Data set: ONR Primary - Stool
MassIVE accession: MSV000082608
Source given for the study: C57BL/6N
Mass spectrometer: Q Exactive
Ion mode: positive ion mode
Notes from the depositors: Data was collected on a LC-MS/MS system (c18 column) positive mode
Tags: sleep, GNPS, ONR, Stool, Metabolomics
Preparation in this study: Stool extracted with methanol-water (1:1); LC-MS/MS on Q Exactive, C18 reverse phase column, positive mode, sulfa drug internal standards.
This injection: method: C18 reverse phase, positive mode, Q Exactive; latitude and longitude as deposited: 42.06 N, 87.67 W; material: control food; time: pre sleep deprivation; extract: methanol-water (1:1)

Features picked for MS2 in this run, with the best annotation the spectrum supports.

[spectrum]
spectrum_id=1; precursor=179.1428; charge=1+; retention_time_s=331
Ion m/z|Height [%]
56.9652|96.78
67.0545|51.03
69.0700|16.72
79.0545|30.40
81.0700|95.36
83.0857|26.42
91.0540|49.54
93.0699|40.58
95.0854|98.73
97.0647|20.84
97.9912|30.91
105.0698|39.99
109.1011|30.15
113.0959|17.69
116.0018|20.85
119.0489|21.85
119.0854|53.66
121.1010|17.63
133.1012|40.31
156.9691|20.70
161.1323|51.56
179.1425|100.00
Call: The ion is C12H19O+.
Annotated peaks: m/z 179.1425 precursor; m/z 161.1323 C12H17+ (loss of H2O); m/z 133.1012 C10H13+ (loss of C2H6O); m/z 121.1010 C9H13+ (loss of C3H6O); m/z 119.0854 C9H11+ (loss of C3H8O); m/z 113.0959 C7H13O+ (loss of C5H6); m/z 109.1011 C8H13+ (loss of C4H6O); m/z 105.0698 C8H9+ (loss of C4H10O); m/z 97.0647 C6H9O+ (loss of C6H10); m/z 95.0854 C7H11+ (loss of C5H8O); m/z 93.0699 C7H9+ (loss of C5H10O); m/z 91.0540 C7H7+ (loss of C5H12O); m/z 83.0857 C6H11+ (loss of C6H8O); m/z 81.0700 C6H9+ (loss of C6H10O); m/z 79.0545 C6H7+ (loss of C6H12O); m/z 69.0700 C5H9+ (loss of C7H10O); m/z 67.0545 C5H7+ (loss of C7H12O)
Chance of each structure for C12H18O [M+H]+: 2-cyclohexylidenecyclohexan-1-one, O=C1CCCCC1=C1CCCCC1 (0.22); dodeca-2,4,6-trienal, CCCCCC=CC=CC=CC=O (0.05); something else (0.73)

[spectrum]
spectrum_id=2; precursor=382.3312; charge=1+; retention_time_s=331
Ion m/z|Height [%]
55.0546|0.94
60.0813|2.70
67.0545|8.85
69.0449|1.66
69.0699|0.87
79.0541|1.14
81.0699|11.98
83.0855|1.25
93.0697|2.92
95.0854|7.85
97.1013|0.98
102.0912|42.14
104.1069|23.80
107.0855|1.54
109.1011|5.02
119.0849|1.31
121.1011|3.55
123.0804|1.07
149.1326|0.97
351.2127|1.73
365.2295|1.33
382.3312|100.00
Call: The ion is C23H44NO3+. Class: Fatty Acyls.
Annotated peaks: m/z 382.3312 precursor; m/z 121.1011 C9H13+; m/z 109.1011 C8H13+; m/z 104.1069 C5H14NO+; m/z 102.0912 C5H12NO+; m/z 95.0854 C7H11+; m/z 93.0697 C7H9+; m/z 81.0699 C6H9+; m/z 67.0545 C5H7+; m/z 60.0813 C3H10N+

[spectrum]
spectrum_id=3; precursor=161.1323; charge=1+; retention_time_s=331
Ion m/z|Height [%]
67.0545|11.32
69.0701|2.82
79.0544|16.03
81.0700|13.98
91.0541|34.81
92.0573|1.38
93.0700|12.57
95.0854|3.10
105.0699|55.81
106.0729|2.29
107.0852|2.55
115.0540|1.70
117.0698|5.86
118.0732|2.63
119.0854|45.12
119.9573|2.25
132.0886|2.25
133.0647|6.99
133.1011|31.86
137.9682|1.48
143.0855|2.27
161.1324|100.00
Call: The ion is C12H17+. Possibly formed in the source.
Annotated peaks: m/z 161.1324 precursor; m/z 133.1011 C10H13+ (loss of C2H4); m/z 119.0854 C9H11+ (loss of C3H6); m/z 117.0698 C9H9+ (loss of C3H8); m/z 107.0852 C8H11+ (loss of C4H6); m/z 105.0699 C8H9+ (loss of C4H8); m/z 95.0854 C7H11+ (loss of C5H6); m/z 93.0700 C7H9+ (loss of C5H8); m/z 91.0541 C7H7+ (loss of C5H10); m/z 81.0700 C6H9+ (loss of C6H8); m/z 79.0544 C6H7+ (loss of C6H10); m/z 69.0701 C5H9+ (loss of C7H8); m/z 67.0545 C5H7+ (loss of C7H10)

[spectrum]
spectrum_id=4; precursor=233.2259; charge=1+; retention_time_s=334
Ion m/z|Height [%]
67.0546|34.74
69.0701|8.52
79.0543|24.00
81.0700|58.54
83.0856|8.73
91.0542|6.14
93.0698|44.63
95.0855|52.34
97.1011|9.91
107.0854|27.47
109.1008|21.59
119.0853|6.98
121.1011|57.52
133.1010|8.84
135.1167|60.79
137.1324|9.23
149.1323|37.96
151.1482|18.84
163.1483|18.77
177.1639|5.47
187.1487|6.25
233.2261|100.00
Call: The ion is C17H29+.
Annotated peaks: m/z 233.2261 precursor; m/z 177.1639 C13H21+ (loss of C4H8); m/z 163.1483 C12H19+ (loss of C5H10); m/z 151.1482 C11H19+ (loss of C6H10); m/z 149.1323 C11H17+ (loss of C6H12); m/z 137.1324 C10H17+ (loss of C7H12); m/z 135.1167 C10H15+ (loss of C7H14); m/z 133.1010 C10H13+ (loss of C7H16); m/z 121.1011 C9H13+ (loss of C8H16); m/z 119.0853 C9H11+ (loss of C8H18); m/z 109.1008 C8H13+ (loss of C9H16); m/z 107.0854 C8H11+ (loss of C9H18); m/z 97.1011 C7H13+ (loss of C10H16); m/z 95.0855 C7H11+ (loss of C10H18); m/z 93.0698 C7H9+ (loss of C10H20); m/z 91.0542 C7H7+ (loss of C10H22); m/z 83.0856 C6H11+ (loss of C11H18); m/z 81.0700 C6H9+ (loss of C11H20); m/z 79.0543 C6H7+ (loss of C11H22); m/z 69.0701 C5H9+ (loss of C12H20); m/z 67.0546 C5H7+ (loss of C12H22)

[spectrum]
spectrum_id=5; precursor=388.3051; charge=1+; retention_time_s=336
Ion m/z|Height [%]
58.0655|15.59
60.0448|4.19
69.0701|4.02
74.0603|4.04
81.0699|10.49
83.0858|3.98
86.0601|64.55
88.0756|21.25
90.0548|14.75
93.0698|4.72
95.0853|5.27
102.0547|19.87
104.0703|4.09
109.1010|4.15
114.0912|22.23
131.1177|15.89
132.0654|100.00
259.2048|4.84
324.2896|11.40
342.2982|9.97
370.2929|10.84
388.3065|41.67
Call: Likely formula C21H41NO5 ([M+H]+, ion C21H42NO5+).
Annotated peaks: m/z 388.3065 precursor; m/z 324.2896 C20H38NO2+ (loss of CH2O2 + H2O); m/z 259.2048 C18H27O+ (loss of C3H15NO4); m/z 132.0654 C5H10NO3+; m/z 114.0912 C6H12NO+; m/z 109.1010 C8H13+; m/z 104.0703 C4H10NO2+; m/z 102.0547 C4H8NO2+; m/z 95.0853 C7H11+; m/z 93.0698 C7H9+; m/z 90.0548 C3H8NO2+; m/z 88.0756 C4H10NO+; m/z 86.0601 C4H8NO+; m/z 81.0699 C6H9+; m/z 74.0603 C3H8NO+; m/z 69.0701 C5H9+; m/z 60.0448 C2H6NO+; m/z 58.0655 C3H8N+

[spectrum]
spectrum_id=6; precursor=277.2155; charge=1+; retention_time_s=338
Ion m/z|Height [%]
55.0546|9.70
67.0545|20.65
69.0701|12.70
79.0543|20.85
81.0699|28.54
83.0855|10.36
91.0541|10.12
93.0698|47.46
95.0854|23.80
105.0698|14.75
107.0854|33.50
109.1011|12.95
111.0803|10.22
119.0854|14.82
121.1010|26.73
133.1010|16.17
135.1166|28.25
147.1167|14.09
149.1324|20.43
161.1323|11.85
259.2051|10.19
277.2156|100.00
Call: The ion is C18H29O2+. Possibly formed in the source.
Annotated peaks: m/z 277.2156 precursor; m/z 259.2051 C18H27O+ (loss of H2O); m/z 161.1323 C12H17+ (loss of C6H12O2); m/z 149.1324 C11H17+ (loss of C7H12O2); m/z 147.1167 C11H15+ (loss of C7H14O2); m/z 135.1166 C10H15+ (loss of C8H14O2); m/z 133.1010 C10H13+ (loss of C8H16O2); m/z 121.1010 C9H13+ (loss of C9H16O2); m/z 119.0854 C9H11+ (loss of C9H18O2); m/z 111.0803 C7H11O+ (loss of C11H18O); m/z 109.1011 C8H13+ (loss of C10H16O2); m/z 107.0854 C8H11+ (loss of C10H18O2); m/z 105.0698 C8H9+ (loss of C10H20O2); m/z 95.0854 C7H11+ (loss of C11H18O2); m/z 93.0698 C7H9+ (loss of C11H20O2); m/z 91.0541 C7H7+ (loss of C11H22O2); m/z 83.0855 C6H11+ (loss of C12H18O2); m/z 81.0699 C6H9+ (loss of C12H20O2); m/z 79.0543 C6H7+ (loss of C12H22O2); m/z 69.0701 C5H9+; m/z 67.0545 C5H7+; m/z 55.0546 C4H7+

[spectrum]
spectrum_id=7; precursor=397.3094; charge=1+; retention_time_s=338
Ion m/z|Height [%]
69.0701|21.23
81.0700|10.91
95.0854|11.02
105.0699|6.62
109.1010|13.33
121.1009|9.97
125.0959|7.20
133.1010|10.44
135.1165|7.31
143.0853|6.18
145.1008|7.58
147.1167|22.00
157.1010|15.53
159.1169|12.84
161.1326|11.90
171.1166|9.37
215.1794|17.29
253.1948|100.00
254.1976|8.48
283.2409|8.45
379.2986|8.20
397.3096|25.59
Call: The ion is C27H41O2+.
Annotated peaks: m/z 397.3096 precursor; m/z 379.2986 C27H39O+ (loss of H2O); m/z 283.2409 C21H31+ (loss of C6H10O2); m/z 253.1948 C19H25+ (loss of C8H16O2); m/z 215.1794 C16H23+ (loss of C11H18O2); m/z 171.1166 C13H15+; m/z 161.1326 C12H17+; m/z 159.1169 C12H15+; m/z 157.1010 C12H13+; m/z 147.1167 C11H15+; m/z 145.1008 C11H13+; m/z 143.0853 C11H11+; m/z 135.1165 C10H15+; m/z 133.1010 C10H13+; m/z 125.0959 C8H13O+; m/z 121.1009 C9H13+; m/z 109.1010 C8H13+; m/z 105.0699 C8H9+; m/z 95.0854 C7H11+; m/z 81.0700 C6H9+; m/z 69.0701 C5H9+

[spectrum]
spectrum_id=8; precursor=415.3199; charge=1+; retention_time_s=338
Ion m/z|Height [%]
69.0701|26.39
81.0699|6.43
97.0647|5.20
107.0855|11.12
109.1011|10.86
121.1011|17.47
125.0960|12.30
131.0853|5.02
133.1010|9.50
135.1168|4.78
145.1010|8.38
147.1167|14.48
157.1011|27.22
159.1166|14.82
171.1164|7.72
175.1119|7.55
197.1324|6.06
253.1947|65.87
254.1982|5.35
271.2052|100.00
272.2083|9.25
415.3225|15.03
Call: Level 2: diosgenin | C27H42O3 | [M+H]+ | CC1CCC2(OC1)OC1CC3C4CC=C5CC(O)CCC5(C)C4CCC3(C)C1C2C. Compound class: Prenol lipids.
Annotated peaks: m/z 415.3225 precursor; m/z 271.2052 C19H27O+ (loss of C8H16O2); m/z 253.1947 C19H25+ (loss of C8H18O3); m/z 197.1324 C15H17+; m/z 175.1119 C12H15O+; m/z 171.1164 C13H15+; m/z 159.1166 C12H15+; m/z 157.1011 C12H13+; m/z 147.1167 C11H15+; m/z 145.1010 C11H13+; m/z 135.1168 C10H15+; m/z 133.1010 C10H13+; m/z 131.0853 C10H11+; m/z 121.1011 C9H13+; m/z 109.1011 C8H13+; m/z 107.0855 C8H11+; m/z 97.0647 C6H9O+; m/z 69.0701 C5H9+

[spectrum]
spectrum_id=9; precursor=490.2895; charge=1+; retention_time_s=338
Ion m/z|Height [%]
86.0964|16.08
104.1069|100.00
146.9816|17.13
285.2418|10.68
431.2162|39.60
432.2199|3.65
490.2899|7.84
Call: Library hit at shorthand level: LPC 14:0 | C22H46NO7P | [M+Na]+. Class: lysophosphatidylcholine.
Annotated peaks: m/z 490.2899 precursor; m/z 431.2162 C19H37NaO7P+ (loss of C3H9N); m/z 285.2418 C17H33O3+; m/z 146.9816 C2H5NaO4P+; m/z 104.1069 C5H14NO+; m/z 86.0964 C5H12N+

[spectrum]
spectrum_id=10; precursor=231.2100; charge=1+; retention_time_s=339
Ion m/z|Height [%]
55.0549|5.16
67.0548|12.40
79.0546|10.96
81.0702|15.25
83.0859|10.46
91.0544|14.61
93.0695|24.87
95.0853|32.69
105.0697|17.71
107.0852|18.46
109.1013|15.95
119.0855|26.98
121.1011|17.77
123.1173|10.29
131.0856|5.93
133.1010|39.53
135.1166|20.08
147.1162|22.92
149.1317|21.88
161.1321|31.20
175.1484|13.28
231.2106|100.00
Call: The ion is C17H27+.
Annotated peaks: m/z 231.2106 precursor; m/z 175.1484 C13H19+ (loss of C4H8); m/z 161.1321 C12H17+ (loss of C5H10); m/z 149.1317 C11H17+ (loss of C6H10); m/z 147.1162 C11H15+ (loss of C6H12); m/z 135.1166 C10H15+ (loss of C7H12); m/z 133.1010 C10H13+ (loss of C7H14); m/z 131.0856 C10H11+ (loss of C7H16); m/z 123.1173 C9H15+ (loss of C8H12); m/z 121.1011 C9H13+ (loss of C8H14); m/z 119.0855 C9H11+ (loss of C8H16); m/z 109.1013 C8H13+ (loss of C9H14); m/z 107.0852 C8H11+ (loss of C9H16); m/z 105.0697 C8H9+ (loss of C9H18); m/z 95.0853 C7H11+ (loss of C10H16); m/z 93.0695 C7H9+ (loss of C10H18); m/z 91.0544 C7H7+ (loss of C10H20); m/z 83.0859 C6H11+ (loss of C11H16); m/z 81.0702 C6H9+ (loss of C11H18); m/z 79.0546 C6H7+ (loss of C11H20); m/z 67.0548 C5H7+ (loss of C12H20); m/z 55.0549 C4H7+ (loss of C13H20)

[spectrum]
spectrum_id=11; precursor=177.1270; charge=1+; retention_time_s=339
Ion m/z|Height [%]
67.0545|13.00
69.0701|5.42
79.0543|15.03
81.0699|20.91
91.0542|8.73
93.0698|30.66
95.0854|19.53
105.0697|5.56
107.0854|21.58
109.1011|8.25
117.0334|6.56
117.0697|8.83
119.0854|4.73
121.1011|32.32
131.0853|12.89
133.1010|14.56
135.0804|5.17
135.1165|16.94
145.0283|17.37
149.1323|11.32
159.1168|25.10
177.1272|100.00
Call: The ion is C12H17O+.
Annotated peaks: m/z 177.1272 precursor; m/z 159.1168 C12H15+ (loss of H2O); m/z 149.1323 C11H17+ (loss of CO); m/z 135.1165 C10H15+ (loss of C2H2O); m/z 135.0804 C9H11O+ (loss of C3H6); m/z 133.1010 C10H13+ (loss of C2H4O); m/z 131.0853 C10H11+ (loss of C2H6O); m/z 121.1011 C9H13+ (loss of C3H4O); m/z 119.0854 C9H11+ (loss of C3H6O); m/z 117.0697 C9H9+ (loss of C3H8O); m/z 109.1011 C8H13+ (loss of C4H4O); m/z 107.0854 C8H11+ (loss of C4H6O); m/z 105.0697 C8H9+ (loss of C4H8O); m/z 95.0854 C7H11+ (loss of C5H6O); m/z 93.0698 C7H9+ (loss of C5H8O); m/z 91.0542 C7H7+ (loss of C5H10O); m/z 81.0699 C6H9+ (loss of C6H8O); m/z 79.0543 C6H7+ (loss of C6H10O); m/z 69.0701 C5H9+ (loss of C7H8O); m/z 67.0545 C5H7+ (loss of C7H10O)

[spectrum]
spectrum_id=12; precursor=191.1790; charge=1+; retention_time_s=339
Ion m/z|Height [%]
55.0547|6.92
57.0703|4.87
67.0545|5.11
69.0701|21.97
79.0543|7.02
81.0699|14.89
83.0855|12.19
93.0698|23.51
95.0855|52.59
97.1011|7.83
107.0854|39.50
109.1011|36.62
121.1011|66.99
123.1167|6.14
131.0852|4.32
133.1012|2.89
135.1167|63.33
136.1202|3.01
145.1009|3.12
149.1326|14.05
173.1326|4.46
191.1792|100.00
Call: The ion is C14H23+.
Annotated peaks: m/z 191.1792 precursor; m/z 149.1326 C11H17+ (loss of C3H6); m/z 135.1167 C10H15+ (loss of C4H8); m/z 133.1012 C10H13+ (loss of C4H10); m/z 123.1167 C9H15+ (loss of C5H8); m/z 121.1011 C9H13+ (loss of C5H10); m/z 109.1011 C8H13+ (loss of C6H10); m/z 107.0854 C8H11+ (loss of C6H12); m/z 97.1011 C7H13+ (loss of C7H10); m/z 95.0855 C7H11+ (loss of C7H12); m/z 93.0698 C7H9+ (loss of C7H14); m/z 83.0855 C6H11+ (loss of C8H12); m/z 81.0699 C6H9+ (loss of C8H14); m/z 79.0543 C6H7+ (loss of C8H16); m/z 69.0701 C5H9+ (loss of C9H14); m/z 67.0545 C5H7+ (loss of C9H16); m/z 57.0703 C4H9+ (loss of C10H14); m/z 55.0547 C4H7+ (loss of C10H16)

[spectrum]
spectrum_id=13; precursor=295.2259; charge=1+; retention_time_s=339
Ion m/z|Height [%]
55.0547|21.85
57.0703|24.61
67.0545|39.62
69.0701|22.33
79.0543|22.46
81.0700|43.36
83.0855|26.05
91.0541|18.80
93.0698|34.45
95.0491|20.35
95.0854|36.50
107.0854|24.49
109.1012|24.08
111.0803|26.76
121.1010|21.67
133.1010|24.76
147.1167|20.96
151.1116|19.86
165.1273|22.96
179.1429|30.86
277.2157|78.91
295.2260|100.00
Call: The ion is C18H31O3+.
Annotated peaks: m/z 295.2260 precursor; m/z 277.2157 C18H29O2+ (loss of H2O); m/z 179.1429 C12H19O+ (loss of C6H12O2); m/z 165.1273 C11H17O+ (loss of C7H14O2); m/z 151.1116 C10H15O+ (loss of C8H16O2); m/z 147.1167 C11H15+ (loss of C7H16O3); m/z 133.1010 C10H13+ (loss of C8H18O3); m/z 121.1010 C9H13+ (loss of C9H18O3); m/z 111.0803 C7H11O+ (loss of C11H20O2); m/z 109.1012 C8H13+ (loss of C10H18O3); m/z 107.0854 C8H11+ (loss of C10H20O3); m/z 95.0854 C7H11+; m/z 95.0491 C6H7O+; m/z 93.0698 C7H9+; m/z 91.0541 C7H7+; m/z 83.0855 C6H11+; m/z 81.0700 C6H9+; m/z 79.0543 C6H7+; m/z 69.0701 C5H9+; m/z 67.0545 C5H7+; m/z 57.0703 C4H9+; m/z 55.0547 C4H7+

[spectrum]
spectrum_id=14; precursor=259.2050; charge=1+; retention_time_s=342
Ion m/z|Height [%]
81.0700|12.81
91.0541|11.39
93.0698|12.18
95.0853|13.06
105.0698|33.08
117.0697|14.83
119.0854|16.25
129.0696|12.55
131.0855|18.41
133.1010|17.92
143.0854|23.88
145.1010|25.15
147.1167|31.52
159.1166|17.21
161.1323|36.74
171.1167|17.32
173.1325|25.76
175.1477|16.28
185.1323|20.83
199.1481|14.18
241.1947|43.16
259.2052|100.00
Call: The ion is C18H27O+. Class: Fatty Acyls.
Annotated peaks: m/z 259.2052 precursor; m/z 241.1947 C18H25+ (loss of H2O); m/z 199.1481 C15H19+ (loss of C3H8O); m/z 185.1323 C14H17+ (loss of C4H10O); m/z 175.1477 C13H19+ (loss of C5H8O); m/z 173.1325 C13H17+ (loss of C5H10O); m/z 171.1167 C13H15+ (loss of C5H12O); m/z 161.1323 C12H17+ (loss of C6H10O); m/z 159.1166 C12H15+ (loss of C6H12O); m/z 147.1167 C11H15+ (loss of C7H12O); m/z 145.1010 C11H13+ (loss of C7H14O); m/z 143.0854 C11H11+ (loss of C7H16O); m/z 133.1010 C10H13+ (loss of C8H14O); m/z 131.0855 C10H11+ (loss of C8H16O); m/z 129.0696 C10H9+ (loss of C8H18O); m/z 119.0854 C9H11+ (loss of C9H16O); m/z 117.0697 C9H9+ (loss of C9H18O); m/z 105.0698 C8H9+ (loss of C10H18O); m/z 95.0853 C7H11+ (loss of C11H16O); m/z 93.0698 C7H9+ (loss of C11H18O); m/z 91.0541 C7H7+ (loss of C11H20O); m/z 81.0700 C6H9+ (loss of C12H18O)

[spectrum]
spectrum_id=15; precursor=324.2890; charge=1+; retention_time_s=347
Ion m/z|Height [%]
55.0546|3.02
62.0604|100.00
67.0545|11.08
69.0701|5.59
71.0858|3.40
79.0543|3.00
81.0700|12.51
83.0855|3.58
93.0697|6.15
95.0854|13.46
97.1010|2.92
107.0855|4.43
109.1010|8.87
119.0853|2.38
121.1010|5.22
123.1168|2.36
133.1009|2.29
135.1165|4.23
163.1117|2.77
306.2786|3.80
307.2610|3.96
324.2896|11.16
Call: [M+H]+ of NAE 18:2, C20H37NO2.
Annotated peaks: m/z 324.2896 precursor; m/z 135.1165 C10H15+ (loss of C10H23NO2); m/z 121.1010 C9H13+; m/z 109.1010 C8H13+; m/z 107.0855 C8H11+; m/z 95.0854 C7H11+; m/z 93.0697 C7H9+; m/z 81.0700 C6H9+; m/z 69.0701 C5H9+; m/z 67.0545 C5H7+; m/z 62.0604 C2H8NO+

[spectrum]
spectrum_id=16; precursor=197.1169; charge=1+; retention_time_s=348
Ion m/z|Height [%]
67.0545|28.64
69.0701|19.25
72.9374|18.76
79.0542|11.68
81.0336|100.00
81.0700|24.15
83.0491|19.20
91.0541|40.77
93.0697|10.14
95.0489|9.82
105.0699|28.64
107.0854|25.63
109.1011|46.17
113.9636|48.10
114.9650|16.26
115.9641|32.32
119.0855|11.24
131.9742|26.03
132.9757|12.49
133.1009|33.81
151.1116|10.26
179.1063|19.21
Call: The ion is C11H17O3+.
Annotated peaks: m/z 179.1063 C11H15O2+ (loss of H2O); m/z 151.1116 C10H15O+ (loss of CH2O2); m/z 133.1009 C10H13+ (loss of CH2O2 + H2O); m/z 119.0855 C9H11+ (loss of C2H6O3); m/z 109.1011 C8H13+ (loss of C3H4O3); m/z 107.0854 C8H11+ (loss of C3H6O3); m/z 105.0699 C8H9+ (loss of C3H8O3); m/z 95.0489 C6H7O+ (loss of C5H10O2); m/z 93.0697 C7H9+ (loss of C4H8O3); m/z 91.0541 C7H7+ (loss of C4H10O3); m/z 83.0491 C5H7O+ (loss of C6H10O2); m/z 81.0700 C6H9+ (loss of C5H8O3); m/z 81.0336 C5H5O+ (loss of C6H12O2); m/z 79.0542 C6H7+ (loss of C5H10O3); m/z 69.0701 C5H9+ (loss of C6H8O3); m/z 67.0545 C5H7+ (loss of C6H10O3)
Chance of each structure for C11H16O3 [M+H]+: 7-(furan-2-yl)heptanoic acid, O=C(O)CCCCCCc1ccco1 (in silico) (0.12); something else (0.88)

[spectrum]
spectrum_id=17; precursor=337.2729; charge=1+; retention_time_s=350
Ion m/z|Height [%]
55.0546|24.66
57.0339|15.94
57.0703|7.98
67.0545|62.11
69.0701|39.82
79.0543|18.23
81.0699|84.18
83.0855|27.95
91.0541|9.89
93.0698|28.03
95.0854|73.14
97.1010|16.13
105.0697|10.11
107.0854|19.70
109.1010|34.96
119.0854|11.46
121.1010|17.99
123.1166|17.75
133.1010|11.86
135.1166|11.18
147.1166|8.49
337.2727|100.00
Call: The ion is C21H37O3+.
Annotated peaks: m/z 337.2727 precursor; m/z 147.1166 C11H15+ (loss of C10H22O3); m/z 135.1166 C10H15+; m/z 133.1010 C10H13+; m/z 123.1166 C9H15+; m/z 121.1010 C9H13+; m/z 119.0854 C9H11+; m/z 109.1010 C8H13+; m/z 107.0854 C8H11+; m/z 105.0697 C8H9+; m/z 97.1010 C7H13+; m/z 95.0854 C7H11+; m/z 93.0698 C7H9+; m/z 91.0541 C7H7+; m/z 83.0855 C6H11+; m/z 81.0699 C6H9+; m/z 79.0543 C6H7+; m/z 69.0701 C5H9+; m/z 67.0545 C5H7+; m/z 57.0703 C4H9+; m/z 57.0339 C3H5O+; m/z 55.0546 C4H7+

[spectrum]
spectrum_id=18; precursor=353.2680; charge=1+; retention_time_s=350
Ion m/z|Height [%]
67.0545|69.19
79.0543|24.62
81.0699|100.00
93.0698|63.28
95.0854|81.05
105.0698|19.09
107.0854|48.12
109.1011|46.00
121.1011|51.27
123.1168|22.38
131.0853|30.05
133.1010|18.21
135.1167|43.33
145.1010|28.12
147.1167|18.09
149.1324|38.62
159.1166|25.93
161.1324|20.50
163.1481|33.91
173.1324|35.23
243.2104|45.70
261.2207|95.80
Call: [M+H]+ of MG 18:3, C21H36O4.
Annotated peaks: m/z 261.2207 C18H29O+ (loss of C3H8O3); m/z 243.2104 C18H27+ (loss of C3H10O4); m/z 173.1324 C13H17+ (loss of C8H20O4); m/z 163.1481 C12H19+ (loss of C9H18O4); m/z 161.1324 C12H17+ (loss of C9H20O4); m/z 159.1166 C12H15+ (loss of C9H22O4); m/z 149.1324 C11H17+; m/z 147.1167 C11H15+; m/z 145.1010 C11H13+; m/z 135.1167 C10H15+; m/z 133.1010 C10H13+; m/z 131.0853 C10H11+; m/z 123.1168 C9H15+; m/z 121.1011 C9H13+; m/z 109.1011 C8H13+; m/z 107.0854 C8H11+; m/z 105.0698 C8H9+; m/z 95.0854 C7H11+; m/z 93.0698 C7H9+; m/z 81.0699 C6H9+; m/z 79.0543 C6H7+; m/z 67.0545 C5H7+

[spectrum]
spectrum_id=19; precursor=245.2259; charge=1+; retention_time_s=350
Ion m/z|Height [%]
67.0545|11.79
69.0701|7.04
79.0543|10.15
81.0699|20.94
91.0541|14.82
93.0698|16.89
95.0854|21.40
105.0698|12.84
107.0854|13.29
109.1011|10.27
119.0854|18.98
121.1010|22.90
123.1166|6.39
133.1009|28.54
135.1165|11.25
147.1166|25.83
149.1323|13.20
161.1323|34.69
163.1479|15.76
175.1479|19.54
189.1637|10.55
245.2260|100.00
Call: The ion is C18H29+.
Annotated peaks: m/z 245.2260 precursor; m/z 189.1637 C14H21+ (loss of C4H8); m/z 175.1479 C13H19+ (loss of C5H10); m/z 163.1479 C12H19+ (loss of C6H10); m/z 161.1323 C12H17+ (loss of C6H12); m/z 149.1323 C11H17+ (loss of C7H12); m/z 147.1166 C11H15+ (loss of C7H14); m/z 135.1165 C10H15+ (loss of C8H14); m/z 133.1009 C10H13+ (loss of C8H16); m/z 123.1166 C9H15+ (loss of C9H14); m/z 121.1010 C9H13+ (loss of C9H16); m/z 119.0854 C9H11+ (loss of C9H18); m/z 109.1011 C8H13+ (loss of C10H16); m/z 107.0854 C8H11+ (loss of C10H18); m/z 105.0698 C8H9+ (loss of C10H20); m/z 95.0854 C7H11+ (loss of C11H18); m/z 93.0698 C7H9+ (loss of C11H20); m/z 91.0541 C7H7+ (loss of C11H22); m/z 81.0699 C6H9+ (loss of C12H20); m/z 79.0543 C6H7+ (loss of C12H22); m/z 69.0701 C5H9+ (loss of C13H20); m/z 67.0545 C5H7+ (loss of C13H22)

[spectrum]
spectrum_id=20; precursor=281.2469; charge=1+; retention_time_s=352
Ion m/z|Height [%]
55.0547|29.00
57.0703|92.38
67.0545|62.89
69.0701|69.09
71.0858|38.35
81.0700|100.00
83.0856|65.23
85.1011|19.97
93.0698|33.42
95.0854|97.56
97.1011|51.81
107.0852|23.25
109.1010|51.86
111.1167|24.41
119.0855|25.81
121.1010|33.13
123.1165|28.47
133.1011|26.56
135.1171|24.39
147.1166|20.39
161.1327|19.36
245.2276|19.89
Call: The ion is C18H33O2+. Class: Fatty Acyls.
Annotated peaks: m/z 147.1166 C11H15+ (loss of C7H18O2); m/z 135.1171 C10H15+ (loss of C8H18O2); m/z 133.1011 C10H13+ (loss of C8H20O2); m/z 123.1165 C9H15+ (loss of C9H18O2); m/z 121.1010 C9H13+ (loss of C9H20O2); m/z 119.0855 C9H11+ (loss of C9H22O2); m/z 111.1167 C8H15+ (loss of C10H18O2); m/z 109.1010 C8H13+ (loss of C10H20O2); m/z 107.0852 C8H11+ (loss of C10H22O2); m/z 97.1011 C7H13+ (loss of C11H20O2); m/z 95.0854 C7H11+ (loss of C11H22O2); m/z 93.0698 C7H9+ (loss of C11H24O2); m/z 85.1011 C6H13+ (loss of C12H20O2); m/z 83.0856 C6H11+ (loss of C12H22O2); m/z 81.0700 C6H9+; m/z 71.0858 C5H11+; m/z 69.0701 C5H9+; m/z 67.0545 C5H7+; m/z 57.0703 C4H9+; m/z 55.0547 C4H7+
Chance of each structure for C18H34O3 [M+H-H2O]+: 10-Oxooctadecanoic acid, CCCCCCCCC(=O)CCCCCCCCC(=O)O (0.30); FA 18:1+1O, CCCCCCCCC1OC1CCCCCCCC(=O)O (0.03); something else (0.67)

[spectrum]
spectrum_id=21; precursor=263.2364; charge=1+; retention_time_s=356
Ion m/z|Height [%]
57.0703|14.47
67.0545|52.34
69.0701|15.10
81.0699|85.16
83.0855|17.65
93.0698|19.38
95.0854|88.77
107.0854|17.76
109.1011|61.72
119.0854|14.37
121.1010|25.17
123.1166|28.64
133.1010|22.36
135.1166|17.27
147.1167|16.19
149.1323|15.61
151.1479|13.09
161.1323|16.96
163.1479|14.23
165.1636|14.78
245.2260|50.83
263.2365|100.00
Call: The ion is C18H31O+. Class: Fatty Acyls.
Annotated peaks: m/z 263.2365 precursor; m/z 245.2260 C18H29+ (loss of H2O); m/z 165.1636 C12H21+ (loss of C6H10O); m/z 163.1479 C12H19+ (loss of C6H12O); m/z 161.1323 C12H17+ (loss of C6H14O); m/z 151.1479 C11H19+ (loss of C7H12O); m/z 149.1323 C11H17+ (loss of C7H14O); m/z 147.1167 C11H15+ (loss of C7H16O); m/z 135.1166 C10H15+ (loss of C8H16O); m/z 133.1010 C10H13+ (loss of C8H18O); m/z 123.1166 C9H15+ (loss of C9H16O); m/z 121.1010 C9H13+ (loss of C9H18O); m/z 119.0854 C9H11+ (loss of C9H20O); m/z 109.1011 C8H13+ (loss of C10H18O); m/z 107.0854 C8H11+ (loss of C10H20O); m/z 95.0854 C7H11+ (loss of C11H20O); m/z 93.0698 C7H9+ (loss of C11H22O); m/z 83.0855 C6H11+ (loss of C12H20O); m/z 81.0699 C6H9+ (loss of C12H22O); m/z 69.0701 C5H9+ (loss of C13H22O); m/z 67.0545 C5H7+ (loss of C13H24O); m/z 57.0703 C4H9+

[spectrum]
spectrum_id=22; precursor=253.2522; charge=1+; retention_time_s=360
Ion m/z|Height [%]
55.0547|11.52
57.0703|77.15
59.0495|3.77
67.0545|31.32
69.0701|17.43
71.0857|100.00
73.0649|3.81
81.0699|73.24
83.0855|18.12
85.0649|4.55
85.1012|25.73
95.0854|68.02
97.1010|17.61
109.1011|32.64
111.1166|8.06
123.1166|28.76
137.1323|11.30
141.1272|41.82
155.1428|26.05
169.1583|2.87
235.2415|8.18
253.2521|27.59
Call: The ion is C17H33O+. Class: Fatty Acyls.
Annotated peaks: m/z 253.2521 precursor; m/z 235.2415 C17H31+ (loss of H2O); m/z 155.1428 C10H19O+ (loss of C7H14); m/z 141.1272 C9H17O+ (loss of C8H16); m/z 137.1323 C10H17+ (loss of C7H16O); m/z 123.1166 C9H15+ (loss of C8H18O); m/z 111.1166 C8H15+ (loss of C9H18O); m/z 109.1011 C8H13+ (loss of C9H20O); m/z 97.1010 C7H13+ (loss of C10H20O); m/z 95.0854 C7H11+ (loss of C10H22O); m/z 85.1012 C6H13+ (loss of C11H20O); m/z 85.0649 C5H9O+ (loss of C12H24); m/z 83.0855 C6H11+ (loss of C11H22O); m/z 81.0699 C6H9+ (loss of C11H24O); m/z 71.0857 C5H11+ (loss of C12H22O); m/z 69.0701 C5H9+ (loss of C12H24O); m/z 67.0545 C5H7+ (loss of C12H26O); m/z 57.0703 C4H9+ (loss of C13H24O); m/z 55.0547 C4H7+ (loss of C13H26O)

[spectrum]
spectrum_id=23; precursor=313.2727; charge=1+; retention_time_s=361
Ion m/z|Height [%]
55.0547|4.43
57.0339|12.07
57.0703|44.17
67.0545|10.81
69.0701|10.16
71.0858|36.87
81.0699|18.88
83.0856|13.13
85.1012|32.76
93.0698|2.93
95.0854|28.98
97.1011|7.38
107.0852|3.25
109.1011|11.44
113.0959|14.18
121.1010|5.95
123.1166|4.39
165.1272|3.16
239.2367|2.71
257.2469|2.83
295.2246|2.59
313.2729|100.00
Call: The ion is C19H37O3+. Class: Glycerolipids.
Annotated peaks: m/z 313.2729 precursor; m/z 257.2469 C16H33O2+ (loss of C3H4O); m/z 239.2367 C16H31O+ (loss of C3H6O2); m/z 165.1272 C11H17O+ (loss of C8H20O2); m/z 123.1166 C9H15+ (loss of C10H22O3); m/z 121.1010 C9H13+ (loss of C10H24O3); m/z 113.0959 C7H13O+; m/z 109.1011 C8H13+; m/z 107.0852 C8H11+; m/z 97.1011 C7H13+; m/z 95.0854 C7H11+; m/z 93.0698 C7H9+; m/z 85.1012 C6H13+; m/z 83.0856 C6H11+; m/z 81.0699 C6H9+; m/z 71.0858 C5H11+; m/z 69.0701 C5H9+; m/z 67.0545 C5H7+; m/z 57.0703 C4H9+; m/z 57.0339 C3H5O+; m/z 55.0547 C4H7+

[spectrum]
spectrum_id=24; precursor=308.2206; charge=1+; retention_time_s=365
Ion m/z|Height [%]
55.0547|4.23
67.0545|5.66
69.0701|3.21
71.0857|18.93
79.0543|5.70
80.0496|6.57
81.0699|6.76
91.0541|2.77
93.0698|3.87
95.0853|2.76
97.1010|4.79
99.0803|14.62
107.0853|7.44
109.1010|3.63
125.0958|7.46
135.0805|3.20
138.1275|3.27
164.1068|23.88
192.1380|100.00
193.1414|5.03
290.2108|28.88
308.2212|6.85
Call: The ion is C18H30NO3+.
Annotated peaks: m/z 308.2212 precursor; m/z 290.2108 C18H28NO2+ (loss of H2O); m/z 192.1380 C12H18NO+ (loss of C6H12O2); m/z 164.1068 C10H14NO+ (loss of C8H16O2); m/z 125.0958 C8H13O+ (loss of C10H17NO2); m/z 107.0853 C8H11+; m/z 99.0803 C6H11O+; m/z 97.1010 C7H13+; m/z 81.0699 C6H9+; m/z 80.0496 C5H6N+; m/z 79.0543 C6H7+; m/z 71.0857 C5H11+; m/z 67.0545 C5H7+; m/z 55.0547 C4H7+

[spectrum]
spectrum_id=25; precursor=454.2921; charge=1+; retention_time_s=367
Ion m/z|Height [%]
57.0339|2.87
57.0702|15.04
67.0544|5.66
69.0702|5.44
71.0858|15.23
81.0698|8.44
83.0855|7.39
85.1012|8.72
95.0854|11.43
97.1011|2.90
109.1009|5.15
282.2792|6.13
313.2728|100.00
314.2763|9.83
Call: Lipid: LPE 16:0 (C21H44NO7P, [M+H]+).
Annotated peaks: m/z 313.2728 C19H37O3+ (loss of C2H8NO4P); m/z 282.2792 C18H36NO+ (loss of C3H9O6P); m/z 109.1009 C8H13+; m/z 95.0854 C7H11+; m/z 85.1012 C6H13+; m/z 83.0855 C6H11+; m/z 81.0698 C6H9+; m/z 71.0858 C5H11+; m/z 69.0702 C5H9+; m/z 67.0544 C5H7+; m/z 57.0702 C4H9+
